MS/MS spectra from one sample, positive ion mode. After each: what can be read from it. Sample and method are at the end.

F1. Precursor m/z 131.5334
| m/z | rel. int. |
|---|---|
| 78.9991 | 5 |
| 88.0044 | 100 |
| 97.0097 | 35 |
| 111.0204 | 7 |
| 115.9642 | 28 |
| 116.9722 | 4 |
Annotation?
Not annotated. RT 10.4 min.

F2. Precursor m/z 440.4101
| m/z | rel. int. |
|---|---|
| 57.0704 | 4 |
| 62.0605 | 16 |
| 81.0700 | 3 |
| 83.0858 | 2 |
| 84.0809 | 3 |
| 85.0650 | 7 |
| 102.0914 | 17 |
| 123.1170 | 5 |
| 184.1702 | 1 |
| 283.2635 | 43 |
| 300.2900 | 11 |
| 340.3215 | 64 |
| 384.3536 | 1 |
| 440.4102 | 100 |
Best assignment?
C27H54NO3+; most likely C27H53NO3 as [M+H]+. No structure assigned. RT 10.5 min.
Ranked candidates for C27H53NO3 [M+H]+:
  CCCCCCCCCCCCCCCC(=O)OCCN1C(C)(C)CC(O)CC1(C)C (in silico) 0.20
  other 0.80
Fragment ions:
  57.0704 = C4H9+
  62.0605 = C2H8NO+
  81.0700 = C6H9+
  84.0809 = C5H10N+
  85.0650 = C5H9O+
  102.0914 = C5H12NO+
  123.1170 = C9H15+
  283.2635 = C18H35O2+ (loss of C9H19NO)
  300.2900 = C18H38NO2+ (loss of C9H16O)
  340.3215 = C21H42NO2+ (loss of C6H12O)
  440.4102 = precursor

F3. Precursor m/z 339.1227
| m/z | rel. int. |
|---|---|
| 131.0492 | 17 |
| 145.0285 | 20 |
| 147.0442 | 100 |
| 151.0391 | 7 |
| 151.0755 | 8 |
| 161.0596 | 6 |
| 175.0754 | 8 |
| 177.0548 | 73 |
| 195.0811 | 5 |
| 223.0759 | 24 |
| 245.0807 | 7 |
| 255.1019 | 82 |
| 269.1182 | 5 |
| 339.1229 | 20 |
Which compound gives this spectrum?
Level 2: Demethoxycurcumin | C20H18O5 | [M+H]+ | COc1cc(C=CC(=O)CC(=O)C=Cc2ccc(O)cc2)ccc1O Stereochemistry is not determined. RT 10.2 min.
Fragment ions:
  131.0492 = C9H7O+
  145.0285 = C9H5O2+ (loss of C11H14O3)
  147.0442 = C9H7O2+ coumaroyl acylium
  151.0391 = C8H7O3+ (loss of C12H12O2)
  151.0755 = C9H11O2+ (loss of C11H8O3)
  161.0596 = C10H9O2+ (piece *CC(=O)C=Cc1ccc(O)cc1)
  175.0754 = C11H11O2+ (loss of C9H8O3)
  177.0548 = C10H9O3+ feruloyl acylium
  195.0811 = C14H11O+ (loss of C6H8O4)
  223.0759 = C15H11O2+ (loss of C5H8O3)
  255.1019 = C16H15O3+ (loss of C4H4O2)
  269.1182 = C17H17O3+ (loss of C3H2O2)
  339.1229 = precursor

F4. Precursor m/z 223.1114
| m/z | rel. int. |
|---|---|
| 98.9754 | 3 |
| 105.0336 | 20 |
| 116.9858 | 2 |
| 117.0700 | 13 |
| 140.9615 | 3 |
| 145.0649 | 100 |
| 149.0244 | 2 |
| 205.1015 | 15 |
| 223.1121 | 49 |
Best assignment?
C16H15O+; most likely C16H14O as [M+H]+. No structure assigned. RT 10.6 min.
Ranked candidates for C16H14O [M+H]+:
  4-phenyl-3,4-dihydro-2H-naphthalen-1-one, O=C1CCC(c2ccccc2)c2ccccc21 0.09
  Dypnone, CC(=CC(=O)c1ccccc1)c1ccccc1 0.07
  other 0.84
Fragment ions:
  105.0336 = C7H5O+ (loss of C9H10)
  117.0700 = C9H9+ (loss of C7H6O)
  145.0649 = C10H9O+ (loss of C6H6)
  205.1015 = C16H13+ (loss of H2O)
  223.1121 = precursor

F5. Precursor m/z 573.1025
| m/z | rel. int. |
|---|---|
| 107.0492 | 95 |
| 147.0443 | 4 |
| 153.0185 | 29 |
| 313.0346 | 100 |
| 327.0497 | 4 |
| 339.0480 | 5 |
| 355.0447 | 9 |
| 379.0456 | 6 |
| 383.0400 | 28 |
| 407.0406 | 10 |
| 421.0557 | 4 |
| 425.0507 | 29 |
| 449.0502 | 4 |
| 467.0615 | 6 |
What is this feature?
C30H21O12+; most likely C30H20O12 as [M+H]+. No structure assigned. RT 10.3 min.
Fragment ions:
  107.0492 = C7H7O+
  153.0185 = C7H5O4+
  313.0346 = C16H9O7+
  355.0447 = C18H11O8+
  379.0456 = C20H11O8+ (loss of C10H10O4)
  383.0400 = C19H11O9+ (loss of C11H10O3)
  407.0406 = C21H11O9+ (loss of C9H10O3)
  425.0507 = C21H13O10+ (loss of C9H8O2)
  467.0615 = C23H15O11+ (loss of C7H6O)

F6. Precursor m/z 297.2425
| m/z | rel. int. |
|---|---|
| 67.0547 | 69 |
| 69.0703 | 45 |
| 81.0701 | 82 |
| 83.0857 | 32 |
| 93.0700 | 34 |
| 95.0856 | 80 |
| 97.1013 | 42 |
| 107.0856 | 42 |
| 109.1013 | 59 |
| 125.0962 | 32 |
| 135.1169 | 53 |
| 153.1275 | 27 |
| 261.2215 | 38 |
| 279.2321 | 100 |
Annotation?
Composition C18H33O3+; not identified further. RT 10.5 min.
Fragment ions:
  67.0547 = C5H7+
  69.0703 = C5H9+
  81.0701 = C6H9+
  83.0857 = C6H11+
  93.0700 = C7H9+
  95.0856 = C7H11+
  97.1013 = C7H13+
  107.0856 = C8H11+ (loss of C10H22O3)
  109.1013 = C8H13+ (loss of C10H20O3)
  125.0962 = C8H13O+ (loss of C10H20O2)
  135.1169 = C10H15+ (loss of C8H18O3)
  153.1275 = C10H17O+ (loss of C8H16O2)
  261.2215 = C18H29O+ (loss of 2 H2O)
  279.2321 = C18H31O2+ (loss of H2O)

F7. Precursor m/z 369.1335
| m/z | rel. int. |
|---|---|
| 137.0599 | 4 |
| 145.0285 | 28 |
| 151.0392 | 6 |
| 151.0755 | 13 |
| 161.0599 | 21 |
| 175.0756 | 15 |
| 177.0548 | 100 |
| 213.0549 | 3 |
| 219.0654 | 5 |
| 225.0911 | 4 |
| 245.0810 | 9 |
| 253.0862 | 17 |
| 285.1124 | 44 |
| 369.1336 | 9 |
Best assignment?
Level 2: curcumin | C21H20O6 | [M+H]+ | COc1cc(C=CC(=O)CC(=O)C=Cc2ccc(O)c(OC)c2)ccc1O The spectrum does not separate it from COc1cc(C=CC(=O)C=C(O)C=Cc2ccc(O)c(OC)c2)ccc1O. RT 10.3 min.
Fragment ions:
  137.0599 = C8H9O2+
  145.0285 = C9H5O2+
  151.0392 = C8H7O3+
  151.0755 = C9H11O2+
  161.0599 = C10H9O2+
  175.0756 = C11H11O2+ (loss of C10H10O4)
  177.0548 = C10H9O3+ (loss of C11H12O3)
  213.0549 = C13H9O3+ (loss of C8H12O3)
  219.0654 = C12H11O4+ (loss of C9H10O2)
  225.0911 = C15H13O2+ (loss of C6H8O4)
  245.0810 = C14H13O4+ (loss of C7H8O2)
  253.0862 = C16H13O3+ (loss of C5H8O3)
  285.1124 = C17H17O4+ (loss of C4H4O2)
  369.1336 = precursor

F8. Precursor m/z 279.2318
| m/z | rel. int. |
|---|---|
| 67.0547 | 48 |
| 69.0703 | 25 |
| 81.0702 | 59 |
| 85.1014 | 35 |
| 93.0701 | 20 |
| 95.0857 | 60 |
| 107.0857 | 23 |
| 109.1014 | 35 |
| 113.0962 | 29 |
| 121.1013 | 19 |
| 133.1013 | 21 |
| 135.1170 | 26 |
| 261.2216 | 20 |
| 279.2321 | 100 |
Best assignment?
Composition C18H31O2+; not identified further. RT 10.4 min.
Fragment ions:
  67.0547 = C5H7+
  69.0703 = C5H9+
  81.0702 = C6H9+ (loss of C12H22O2)
  85.1014 = C6H13+ (loss of C12H18O2)
  93.0701 = C7H9+ (loss of C11H22O2)
  95.0857 = C7H11+ (loss of C11H20O2)
  107.0857 = C8H11+ (loss of C10H20O2)
  109.1014 = C8H13+ (loss of C10H18O2)
  113.0962 = C7H13O+ (loss of C11H18O)
  121.1013 = C9H13+ (loss of C9H18O2)
  133.1013 = C10H13+ (loss of C8H18O2)
  135.1170 = C10H15+ (loss of C8H16O2)
  261.2216 = C18H29O+ (loss of H2O)
  279.2321 = precursor

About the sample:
Species: Roseburia inulinivorans
Instrument: Q Exactive
This injection: extract: methanol-water 1:1; medium: PBS 1x enriched with chemical compounds; setting: anaerobic; material: bacterial culture; method: reverse phase C18, positive mode, Q Exactive; time: 72 h
Study: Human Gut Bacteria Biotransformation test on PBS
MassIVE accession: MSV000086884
